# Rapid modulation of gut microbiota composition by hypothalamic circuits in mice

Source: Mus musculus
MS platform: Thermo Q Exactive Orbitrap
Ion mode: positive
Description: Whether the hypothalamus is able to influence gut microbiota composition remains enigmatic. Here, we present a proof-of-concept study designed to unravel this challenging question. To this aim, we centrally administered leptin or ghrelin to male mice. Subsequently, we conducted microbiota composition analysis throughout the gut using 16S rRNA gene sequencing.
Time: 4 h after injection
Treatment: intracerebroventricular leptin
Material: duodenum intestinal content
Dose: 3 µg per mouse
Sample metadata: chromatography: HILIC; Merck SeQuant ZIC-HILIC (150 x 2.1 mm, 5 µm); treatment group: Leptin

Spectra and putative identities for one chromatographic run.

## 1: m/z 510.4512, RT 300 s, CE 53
510.453/70 (C31H60NO4+ precursor), 369.850/3, 92.005/9, 85.028/100 (C4H5O2+), 84.081/4, 67.055/3, 60.081/8 (C3H10N+), 58.065/3, 57.034/4, 55.055/4 (C4H7+)
Annotation: The ion is C31H60NO4+. Class: Fatty Acyls.

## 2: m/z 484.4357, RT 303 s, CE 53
484.436/76 (C29H58NO4+ precursor), 85.028/100 (C4H5O2+), 84.081/6 (C5H10N+), 60.081/11 (C3H10N+), 58.065/3, 57.070/3, 57.034/7 (C3H5O+)
Annotation: The ion is C29H58NO4+. Class: Fatty Acyls.

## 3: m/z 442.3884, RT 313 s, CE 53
442.389/78 (C26H52NO4+ precursor), 405.381/3, 92.001/10, 85.029/100 (C4H5O2+), 84.080/4, 82.118/3, 62.088/3, 60.081/10 (C3H10N+), 58.065/4, 57.070/3, 55.980/3
Annotation: The ion is C26H52NO4+. Class: Fatty Acyls.

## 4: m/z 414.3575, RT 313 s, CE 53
414.359/68 (C24H48NO4+ precursor), 144.102/2, 95.086/3, 85.029/100 (C4H5O2+), 84.081/3, 81.070/2, 67.054/3, 60.081/9 (C3H10N+), 58.065/2, 57.070/3, 57.034/5 (C3H5O+)
Annotation: [M+H]+ of CAR 17:0, C24H47NO4 (rule-based lipid annotation).

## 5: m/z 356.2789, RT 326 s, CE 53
356.279/64 (C20H38NO4+ precursor), 92.004/2, 85.028/100 (C4H5O2+), 72.081/5 (C4H10N+), 60.081/7 (C3H10N+), 57.034/4 (C3H5O+), 55.055/5 (C4H7+)
Annotation: The ion is C20H38NO4+. Class: Fatty Acyls.

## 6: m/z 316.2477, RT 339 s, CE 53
316.248/58 (C17H34NO4+ precursor), 230.837/3, 178.042/3, 126.828/3, 96.112/3, 85.028/100 (C4H5O2+), 84.081/4 (C5H10N+), 79.087/3, 60.081/10 (C3H10N+), 57.034/5 (C3H5O+), 53.057/2
Annotation: The ion is C17H34NO4+. Class: Fatty Acyls.

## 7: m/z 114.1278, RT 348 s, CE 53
114.128/100 (C7H16N+ precursor), 83.944/5, 72.081/47 (C4H10N+), 58.065/13 (C3H8N+), 55.984/5, 55.055/5 (C4H7+)
Annotation: The ion is C7H16N+. Class: Organonitrogen compounds.
Ranked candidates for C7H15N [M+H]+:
  11% 2-methyl-N-propan-2-ylprop-2-en-1-amine, C=C(C)CNC(C)C
  6% N-ethyl-N-methylbut-3-en-1-amine, C=CCCN(C)CC
  83% other

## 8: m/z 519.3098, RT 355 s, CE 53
519.312/21 (C25H47N2O7S+ precursor), 502.284/100 (C25H44NO7S+), 484.273/50 (C25H42NO6S+), 466.262/74 (C25H40NO5S+), 131.086/22 (C10H11+), 126.022/57 (C2H8NO3S+), 119.086/35 (C9H11+), 105.070/62 (C8H9+), 95.086/25 (C7H11+), 93.070/24 (C7H9+), 91.054/61 (C7H7+), 81.070/30 (C6H9+), 79.054/26 (C6H7+), 67.054/32 (C5H7+)
Annotation: Ion C25H47N2O7S+, likely [M+NH4]+ of C25H43NO7S; structure open.

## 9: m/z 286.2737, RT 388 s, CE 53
268.264/100 (C17H34NO+), 250.254/5 (C17H32N+), 238.253/5 (C16H32N+), 95.086/7 (C7H11+), 92.004/7, 83.086/7 (C6H11+), 82.065/5 (C5H8N+), 81.070/10 (C6H9+), 79.054/10 (C6H7+), 69.070/6 (C5H9+), 67.054/12 (C5H7+), 57.070/5 (C4H9+), 56.050/14 (C3H6N+), 55.055/19 (C4H7+)
Annotation: Ion C17H36NO2+, likely [M+H]+ of C17H35NO2; structure open. Class: Organooxygen compounds.

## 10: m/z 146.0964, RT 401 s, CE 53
105.070/100 (C8H9+), 105.045/3, 103.054/13 (C8H7+), 95.049/21, 92.005/4, 91.999/2, 79.054/15 (C6H7+), 77.039/2, 62.929/3, 53.039/4, 51.023/3
Annotation: The ion is C10H12N+.

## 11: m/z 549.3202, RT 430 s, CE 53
549.321/17 (C26H49N2O8S+ precursor), 532.294/100 (C26H46NO8S+), 514.283/73 (C26H44NO7S+), 496.273/22 (C26H42NO6S+), 145.101/17 (C11H13+), 142.078/17 (C11H10+•), 129.070/17 (C10H9+), 126.022/77 (C2H8NO3S+), 105.070/38 (C8H9+), 91.054/47 (C7H7+), 81.070/21 (C6H9+), 79.054/24 (C6H7+), 67.054/19 (C5H7+), 55.055/18 (C4H7+)
Annotation: Best ion formula, uncertain: C26H49N2O8S+. This ion alone may not settle the call.

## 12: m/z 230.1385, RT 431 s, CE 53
230.139/30 (C11H20NO4+ precursor), 171.066/10 (C8H11O4+), 144.103/2, 92.001/4, 85.028/100 (C4H5O2+), 69.034/10 (C4H5O+), 60.081/5 (C3H10N+), 58.065/2, 57.034/4 (C3H5O+)
Annotation: [M+H]+ of CAR 4:1, C11H19NO4 (rule-based lipid annotation).

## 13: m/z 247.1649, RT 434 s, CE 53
247.165/55 (C11H23N2O4+ precursor), 229.155/10 (C11H21N2O3+), 215.140/5, 187.145/30 (C9H19N2O2+), 146.118/94 (C7H16NO2+), 92.001/7, 86.096/100 (C5H12N+), 84.045/9 (C4H6NO+), 75.044/6, 74.060/99 (C3H8NO+), 60.017/3, 58.065/7 (C3H8N+), 57.034/11 (C3H5O+), 56.050/47 (C3H6N+)
Annotation: Level 3: related to the [M+H]+ ion of Thr-Ile, CCC(C)C(NC(=O)C(N)C(C)O)C(=O)O, with +CH2 (+14.0157 Da). 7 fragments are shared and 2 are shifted. So [M+H]+ of C11H22N2O4. Most simply one more CH2 (methylated form or homolog), position undetermined. Treat the relationship as a lead only.

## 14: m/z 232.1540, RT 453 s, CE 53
232.154/35 (C11H22NO4+ precursor), 173.081/6 (C8H13O4+), 121.065/6 (C8H9O+), 112.039/3, 103.054/3, 95.049/2, 92.000/2, 91.054/3, 87.100/18, 86.096/30 (C5H12N+), 85.028/100 (C4H5O2+), 69.070/2, 60.081/6 (C3H10N+), 57.034/4
Annotation: The ion is C11H22NO4+. Class: Fatty Acyls.

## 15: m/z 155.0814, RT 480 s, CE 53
155.081/16 (C7H11N2O2+ precursor), 137.071/60 (C7H9N2O+), 114.091/2, 114.066/10, 109.076/11 (C6H9N2+), 95.060/100 (C5H7N2+), 81.045/3, 68.050/13 (C4H6N+), 54.034/4 (C3H4N+)
Annotation: Ion C7H11N2O2+, likely [M+H]+ of C7H10N2O2; structure open.
Ranked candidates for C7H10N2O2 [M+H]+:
  23% 3-(1-methylimidazol-4-yl)propanoic acid, Cn1cnc(CCC(=O)O)c1
  77% other

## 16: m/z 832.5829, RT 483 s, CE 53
832.584/72 (C48H83NO8P+ precursor), 184.074/62 (C5H15NO4P+), 140.011/2, 125.000/65 (C2H6O4P+), 104.107/8 (C5H14NO+), 98.984/100 (H4O4P+), 87.100/3, 86.096/98 (C5H12N+), 71.073/63, 70.065/2, 60.081/22 (C3H10N+), 58.065/6 (C3H8N+)
Annotation: PC 40:7, C48H82NO8P, [M+H]+; phosphatidylcholine by its class-specific fragments.

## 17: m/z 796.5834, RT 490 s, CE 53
796.587/72 (C45H83NO8P+ precursor), 184.073/65 (C5H15NO4P+), 140.011/2, 125.000/65 (C2H6O4P+), 104.107/8 (C5H14NO+), 98.984/91 (H4O4P+), 92.000/4, 86.096/100 (C5H12N+), 71.073/63, 70.065/2, 60.081/21 (C3H10N+), 58.065/5 (C3H8N+), 56.050/12 (C3H6N+)
Annotation: The ion is C45H83NO8P+. Class: Glycerophospholipids.

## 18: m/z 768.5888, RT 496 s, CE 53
768.588/66 (C44H83NO7P+ precursor), 184.073/63 (C5H15NO4P+), 125.000/58 (C2H6O4P+), 116.995/2, 104.107/8 (C5H14NO+), 98.984/88 (H4O4P+), 92.001/8, 86.096/100 (C5H12N+), 71.073/63, 60.081/22 (C3H10N+), 58.065/6 (C3H8N+), 56.050/14 (C3H6N+)
Annotation: Lipid: PC O-36:4 (C44H82NO7P, [M+H]+). Only the total of carbons and double bonds is known.

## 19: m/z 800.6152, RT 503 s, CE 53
800.617/68 (C45H87NO8P+ precursor), 184.073/70 (C5H15NO4P+), 125.000/69 (C2H6O4P+), 104.107/7 (C5H14NO+), 98.984/93 (H4O4P+), 92.003/7, 88.958/3, 86.096/100 (C5H12N+), 71.073/62, 60.081/22 (C3H10N+), 59.073/2, 58.066/5 (C3H8N+), 56.050/12 (C3H6N+)
Annotation: The ion is C45H87NO8P+. Class: Glycerophospholipids.

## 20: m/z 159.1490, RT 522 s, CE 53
159.149/21 (C8H19N2O+ precursor), 142.123/63 (C8H16NO+), 118.086/5, 114.066/3, 113.107/8 (C6H13N2+), 100.076/6 (C5H10NO+), 92.001/9, 86.096/24 (C5H12N+), 72.081/100 (C4H10N+), 72.045/2, 71.049/9 (C4H7O+), 69.070/4, 57.034/2, 55.055/15 (C4H7+)
Annotation: Ion C8H19N2O+, likely [M+H]+ of C8H18N2O; structure open. Class: Carboximidic acids and derivatives.
Ranked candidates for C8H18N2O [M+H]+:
  12% CCC=C(O)NCCCCN (in silico)
  88% other

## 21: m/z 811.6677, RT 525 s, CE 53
811.675/51 (C47H92N2O6P+ precursor), 184.073/70 (C5H15NO4P+), 140.011/2, 125.000/63 (C2H6O4P+), 116.995/3, 104.107/9 (C5H14NO+), 98.984/100 (H4O4P+), 92.005/7, 86.096/99 (C5H12N+), 71.073/54, 70.065/3, 60.081/23 (C3H10N+), 58.065/4 (C3H8N+)
Annotation: [M+H]+ of SM 42:3;O2, C47H91N2O6P (rule-based lipid annotation).

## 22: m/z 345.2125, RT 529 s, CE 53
228.134/31 (C10H18N3O3+), 214.118/63 (C9H16N3O3+), 200.140/19 (C9H18N3O2+), 186.124/33 (C8H16N3O2+), 141.102/33 (C7H13N2O+), 127.087/22 (C6H11N2O+), 98.024/19 (C4H4NO2+), 92.002/29, 87.055/17 (C3H7N2O+), 86.096/62 (C5H12N+), 82.065/18 (C5H8N+), 72.081/100 (C4H10N+), 70.029/19 (C3H4NO+), 55.055/29 (C4H7+)
Annotation: Ion C15H29N4O5+, likely [M+H]+ of C15H28N4O5; structure open.
Ranked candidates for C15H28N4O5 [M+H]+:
  11% Asn-Val-Ile, CCC(C)C(NC(=O)C(NC(=O)C(N)CC(N)=O)C(C)C)C(=O)O
  5% Asn-Val-Leu, CC(C)CC(NC(=O)C(NC(=O)C(N)CC(N)=O)C(C)C)C(=O)O
  84% other

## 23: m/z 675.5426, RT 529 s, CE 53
675.544/73 (C37H76N2O6P+ precursor), 184.073/96 (C5H15NO4P+), 140.011/2, 125.000/72 (C2H6O4P+), 104.107/9 (C5H14NO+), 98.984/99 (H4O4P+), 92.003/6, 86.096/100 (C5H12N+), 75.060/3, 71.073/52, 70.065/3, 60.081/23 (C3H10N+), 58.066/5 (C3H8N+), 56.050/11 (C3H6N+)
Annotation: [M+H]+ of SM 32:1;O2, C37H75N2O6P (rule-based lipid annotation).

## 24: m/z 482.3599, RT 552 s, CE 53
482.365/91 (C24H53NO6P+ precursor), 184.073/30 (C5H15NO4P+), 125.000/40 (C2H6O4P+), 104.107/100 (C5H14NO+), 98.984/52 (H4O4P+), 86.096/83 (C5H12N+), 71.073/54, 70.065/2, 60.081/41 (C3H10N+), 59.073/2, 58.065/9 (C3H8N+), 57.070/3 (C4H9+), 56.050/16 (C3H6N+)
Annotation: [M+H]+ of LPC O-16:0, C24H52NO6P; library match, given at the level the spectrum supports. The spectrum gives chain length, not branching or attachment site. (ether lysophosphatidylcholine)

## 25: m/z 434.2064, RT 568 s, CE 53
434.207/52 (C17H32N5O6S+ precursor), 345.159/90 (C14H25N4O4S+), 246.091/48 (C9H16N3O3S+), 170.093/36 (C7H12N3O2+), 159.059/24 (C6H11N2OS+), 153.066/26 (C7H9N2O2+), 125.071/20 (C6H9N2O+), 104.053/39 (C4H10NS+), 98.024/23 (C4H4NO2+), 72.081/66 (C4H10N+), 70.029/22 (C3H4NO+), 61.011/100 (C2H5S+), 56.050/89 (C3H6N+), 55.055/22 (C4H7+)
Annotation: Ion C17H32N5O6S+, likely [M+H]+ of C17H31N5O6S; structure open. Class: Carboxylic acids and derivatives.
Ranked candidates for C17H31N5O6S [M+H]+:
  18% CSCCC(NC(=O)C(N)CC(N)=O)C(=O)NC(C(=O)NC(C)C(=O)O)C(C)C (in silico)
  82% other

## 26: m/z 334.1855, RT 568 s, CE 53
334.186/100 (C15H28NO7+ precursor), 137.060/18 (C8H9O2+), 109.065/23 (C7H9O+), 100.076/4 (C5H10NO+), 91.054/3, 85.065/3, 85.029/91 (C4H5O2+), 84.081/5 (C5H10N+), 81.070/22 (C6H9+), 79.054/13 (C6H7+), 67.054/13 (C5H7+), 60.081/10 (C3H10N+), 58.065/3, 57.034/6 (C3H5O+)
Annotation: The ion is C15H28NO7+. Class: Fatty Acyls.

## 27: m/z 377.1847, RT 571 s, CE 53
377.185/45 (C15H29N4O5S+ precursor), 302.153/19 (C13H24N3O3S+), 203.085/17 (C8H15N2O2S+), 175.108/26 (C7H15N2O3+), 175.090/11 (C7H15N2OS+), 143.118/12 (C7H15N2O+), 130.069/20 (C6H12NS+), 104.053/28 (C4H10NS+), 86.096/6 (C5H12N+), 72.081/100 (C4H10N+), 70.065/7 (C4H8N+), 61.011/70 (C2H5S+), 56.050/39 (C3H6N+), 55.055/24 (C4H7+)
Annotation: Ion C15H29N4O5S+, likely [M+H]+ of C15H28N4O5S; structure open.
Ranked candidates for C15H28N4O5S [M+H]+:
  20% CSCCC(N)C(=O)NC(C)C(=O)NC(C(=O)NCC(=O)O)C(C)C (in silico)
  80% other

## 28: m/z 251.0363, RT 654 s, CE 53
126.022/100 (C2H8NO3S+), 108.011/13 (C2H6NO2S+)
Annotation: The ion is C4H15N2O6S2+.

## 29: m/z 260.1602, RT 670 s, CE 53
260.161/54 (C11H22N3O4+ precursor), 147.113/19 (C6H15N2O2+), 130.086/23 (C6H12NO2+), 129.102/15 (C6H13N2O+), 126.091/4 (C7H12NO+), 114.055/3, 86.060/9 (C4H8NO+), 84.081/100 (C5H10N+), 67.054/3, 56.050/7
Annotation: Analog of Alpha-Aspartyl-lysine (NCCCCC(NC(=O)C(N)CC(=O)O)C(=O)O); mass difference -1.9793, +CH2 -O. 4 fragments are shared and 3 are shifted. That gives C11H21N3O4 ([M+H]+). The formula is firmer than the structure.

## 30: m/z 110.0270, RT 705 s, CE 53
110.027/90 (C2H8NO2S+ precursor), 92.016/100 (C2H6NOS+), 92.005/21, 92.000/16, 69.045/34
Annotation: Ion C2H8NO2S+, likely [M+H]+ of C2H7NO2S; structure open.
Ranked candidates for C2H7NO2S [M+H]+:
  21% Hypotaurine, NCCS(=O)O
  79% other

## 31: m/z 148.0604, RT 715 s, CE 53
148.060/7 (C5H10NO4+ precursor), 131.054/14, 130.050/8 (C5H8NO3+), 102.055/6 (C4H8NO2+), 92.001/3, 88.039/100 (C3H6NO2+), 85.048/30, 85.043/4, 84.044/53 (C4H6NO+), 64.927/3, 61.004/2, 58.995/3, 57.053/2, 56.050/14 (C3H6N+)
Annotation: Ion C5H10NO4+, likely [M+H]+ of C5H9NO4; structure open. Class: Carboxylic acids and derivatives.
Ranked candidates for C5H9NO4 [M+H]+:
  33% glutamic acid, NC(CCC(=O)O)C(=O)O
  8% CC(N)(CC(=O)O)C(=O)O
  7% 3-Aminopentanedioic acid, NC(CC(=O)O)CC(=O)O
  3% N-methyl-d-aspartic acid, CNC(CC(=O)O)C(=O)O
  49% other

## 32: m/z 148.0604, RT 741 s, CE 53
130.085/10, 130.050/14 (C5H8NO3+), 102.055/18 (C4H8NO2+), 88.039/27 (C3H6NO2+), 84.081/9, 84.045/100 (C4H6NO+), 64.927/10, 56.050/21 (C3H6N+)
Annotation: Ion C5H10NO4+, likely [M+H]+ of C5H9NO4; structure open. Class: Carboxylic acids and derivatives.
Ranked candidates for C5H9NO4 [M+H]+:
  25% glutamic acid, NC(CCC(=O)O)C(=O)O
  8% CC(N)(CC(=O)O)C(=O)O
  7% 3-Aminopentanedioic acid, NC(CC(=O)O)CC(=O)O
  3% N-methyl-d-aspartic acid, CNC(CC(=O)O)C(=O)O
  57% other

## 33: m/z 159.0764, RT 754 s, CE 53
159.077/6 (C6H11N2O3+ precursor), 118.086/14, 116.071/2 (C5H10NO2+), 115.087/2 (C5H11N2O+), 114.055/7 (C5H8NO2+), 113.071/34 (C5H9N2O+), 72.081/95 (C4H10N+), 70.065/100 (C4H8N+), 57.058/5, 56.050/2 (C3H6N+), 55.055/20 (C4H7+)
Annotation: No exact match. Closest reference: Gly-Val, CC(C)C(NC(=O)CN)C(=O)O ([M+H]+ 175.1077), shifted by -16.0313 (-CH4). 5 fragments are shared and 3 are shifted. So [M+H]+ of C6H10N2O3. Treat the relationship as a lead only.
